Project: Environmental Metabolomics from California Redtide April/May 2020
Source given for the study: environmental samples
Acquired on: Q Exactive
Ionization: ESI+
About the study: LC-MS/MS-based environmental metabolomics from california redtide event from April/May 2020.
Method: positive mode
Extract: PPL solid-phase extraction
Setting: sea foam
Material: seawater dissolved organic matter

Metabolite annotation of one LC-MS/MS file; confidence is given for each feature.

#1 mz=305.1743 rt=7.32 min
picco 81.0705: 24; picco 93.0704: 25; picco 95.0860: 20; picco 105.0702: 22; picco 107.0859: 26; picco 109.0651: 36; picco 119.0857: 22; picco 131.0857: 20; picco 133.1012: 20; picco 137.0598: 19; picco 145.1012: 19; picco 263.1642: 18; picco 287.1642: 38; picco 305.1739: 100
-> Main product ions: 287.1642 C18H23O3+, 109.0651 C7H9O+, 107.0859 C8H11+. Composition C18H25O4+; not identified further. (p = 1.00)

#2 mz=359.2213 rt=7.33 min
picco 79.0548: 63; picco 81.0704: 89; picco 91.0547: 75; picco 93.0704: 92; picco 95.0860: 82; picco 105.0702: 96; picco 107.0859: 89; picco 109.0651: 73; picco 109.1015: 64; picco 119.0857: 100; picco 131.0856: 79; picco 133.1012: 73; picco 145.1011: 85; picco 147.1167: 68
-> Ion C22H31O4+, likely [M+H]+ of C22H30O4; structure open. (p = 0.94).
Possible structures for C22H30O4 [M+H]+ (probability): Canrenoic acid, CC12CCC(=O)C=C1C=CC1C2CCC2(C)C1CCC2(O)CCC(=O)O: 0.24 | 13-epi-13-J4-NeuroP, CCC1C(=O)C=CC1C=CC(O)CC=CCC=CCC=CCCC(=O)O: 0.04 | other: 0.72

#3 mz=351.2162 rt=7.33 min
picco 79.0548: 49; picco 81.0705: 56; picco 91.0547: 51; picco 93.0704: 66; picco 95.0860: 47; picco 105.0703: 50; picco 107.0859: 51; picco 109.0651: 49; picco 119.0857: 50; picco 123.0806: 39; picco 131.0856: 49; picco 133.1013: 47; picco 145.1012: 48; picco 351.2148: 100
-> Fragment formulas: 107.0859 C8H11+, 93.0704 C7H9+, 91.0547 C7H7+, 81.0705 C6H9+. [M+H]+ of C20H30O5; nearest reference CC1C2=CC(=O)OC2(O)CC2C1C(O)CC1C(C)(CO)CCCC21C, or a close isomer. Could also be 4-acetyloxy-8-(3-oxo-2-pent-2-enylcyclopenten-1-yl)octanoic acid (CCC=CCC1=C(CCCCC(CCC(=O)O)OC(C)=O)CCC1=O).

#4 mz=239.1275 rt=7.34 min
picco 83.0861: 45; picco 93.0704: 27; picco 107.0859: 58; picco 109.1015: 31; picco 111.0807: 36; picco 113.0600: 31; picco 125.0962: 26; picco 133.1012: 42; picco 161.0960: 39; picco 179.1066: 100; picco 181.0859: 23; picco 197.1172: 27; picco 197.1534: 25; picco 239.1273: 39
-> Peaks explained: 179.1066 C11H15O2+, 161.0960 C11H13O+, 107.0859 C8H11+, 83.0861 C6H11+. Composition C13H19O4+; not identified further. (p = 0.99)

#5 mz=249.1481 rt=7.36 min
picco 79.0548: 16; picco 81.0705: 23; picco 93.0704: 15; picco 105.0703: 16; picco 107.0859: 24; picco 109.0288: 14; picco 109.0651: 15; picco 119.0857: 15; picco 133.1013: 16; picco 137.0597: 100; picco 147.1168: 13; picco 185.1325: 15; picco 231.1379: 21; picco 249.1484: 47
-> Main product ions: 231.1379 C15H19O2+, 137.0597 C8H9O2+, 107.0859 C8H11+, 81.0705 C6H9+. Composition C15H21O3+; not identified further. (p = 1.00)

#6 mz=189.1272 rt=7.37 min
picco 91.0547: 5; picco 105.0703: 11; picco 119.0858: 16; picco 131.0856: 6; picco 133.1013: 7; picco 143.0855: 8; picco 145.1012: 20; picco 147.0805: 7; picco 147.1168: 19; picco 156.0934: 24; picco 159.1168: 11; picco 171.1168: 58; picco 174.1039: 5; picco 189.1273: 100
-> Fragments: 171.1168 C13H15+, 159.1168 C12H15+, 147.1168 C11H15+, 143.0855 C11H11+, 119.0858 C9H11+, 105.0703 C8H9+. Composition C13H17O+; not identified further. (p = 1.00)

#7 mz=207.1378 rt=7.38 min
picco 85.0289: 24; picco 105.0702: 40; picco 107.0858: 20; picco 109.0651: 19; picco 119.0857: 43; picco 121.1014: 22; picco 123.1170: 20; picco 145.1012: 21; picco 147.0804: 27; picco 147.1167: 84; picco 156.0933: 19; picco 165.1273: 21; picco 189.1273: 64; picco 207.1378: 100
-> Fragments: 189.1273 C13H17O+, 147.1167 C11H15+, 147.0804 C10H11O+, 119.0857 C9H11+, 105.0702 C8H9+, 85.0289 C4H5O2+. Ion C13H19O2+, likely [M+H]+ of C13H18O2; structure open. (p = 0.77)

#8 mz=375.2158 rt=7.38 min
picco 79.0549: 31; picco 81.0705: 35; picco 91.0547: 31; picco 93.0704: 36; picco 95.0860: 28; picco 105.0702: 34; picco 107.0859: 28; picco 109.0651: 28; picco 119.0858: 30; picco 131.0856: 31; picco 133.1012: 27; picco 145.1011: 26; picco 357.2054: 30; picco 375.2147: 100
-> No confident match or formula.

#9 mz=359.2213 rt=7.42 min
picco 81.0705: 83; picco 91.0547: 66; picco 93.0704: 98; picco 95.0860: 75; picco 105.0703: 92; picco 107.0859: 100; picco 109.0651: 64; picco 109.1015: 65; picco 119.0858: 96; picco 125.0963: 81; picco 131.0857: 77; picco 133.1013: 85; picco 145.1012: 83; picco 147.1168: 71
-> Ion C22H31O4+, likely [M+H]+ of C22H30O4; structure open. (p = 0.94).
Possible structures for C22H30O4 [M+H]+ (probability): Canrenoic acid, CC12CCC(=O)C=C1C=CC1C2CCC2(C)C1CCC2(O)CCC(=O)O: 0.23 | 13-epi-13-J4-NeuroP, CCC1C(=O)C=CC1C=CC(O)CC=CCC=CCC=CCCC(=O)O: 0.04 | other: 0.73

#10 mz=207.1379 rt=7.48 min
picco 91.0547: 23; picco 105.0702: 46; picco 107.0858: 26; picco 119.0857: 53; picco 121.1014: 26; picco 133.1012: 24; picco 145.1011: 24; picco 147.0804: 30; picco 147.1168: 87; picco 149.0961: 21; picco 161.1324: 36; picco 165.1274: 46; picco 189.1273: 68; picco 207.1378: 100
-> Fragments: 189.1273 C13H17O+, 147.1168 C11H15+, 119.0857 C9H11+. Ion C13H19O2+, likely [M+H]+ of C13H18O2; structure open. (p = 0.77)

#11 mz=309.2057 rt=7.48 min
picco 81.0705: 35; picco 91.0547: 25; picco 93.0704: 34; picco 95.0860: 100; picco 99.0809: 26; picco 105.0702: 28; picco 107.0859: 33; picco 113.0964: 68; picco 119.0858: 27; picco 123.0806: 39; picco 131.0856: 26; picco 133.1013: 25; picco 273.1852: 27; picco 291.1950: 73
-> Peaks explained: 291.1950 C18H27O3+, 95.0860 C7H11+. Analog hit: FA 18:2;O3 | [M+H-2H2O]+ | delta +15.9949 | +O. Ion formula C18H29O4+. The scaffold is a hypothesis.

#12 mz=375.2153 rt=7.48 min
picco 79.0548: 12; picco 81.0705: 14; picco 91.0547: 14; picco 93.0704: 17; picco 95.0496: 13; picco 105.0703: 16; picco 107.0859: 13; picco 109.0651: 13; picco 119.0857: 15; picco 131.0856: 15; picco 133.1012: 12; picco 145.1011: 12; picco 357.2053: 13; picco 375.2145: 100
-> Main product ions: 119.0857 C9H11+, 105.0703 C8H9+, 93.0704 C7H9+. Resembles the [M+H]+ spectrum of Bufarenogin (CC12CCC(O)CC1CCC1C2C(=O)C(O)C2(C)C(c3ccc(=O)oc3)CCC12O, m/z 417.2272); the precursor differs by -C2H2O. That gives C22H30O5 ([M+H]+). The scaffold is a hypothesis.
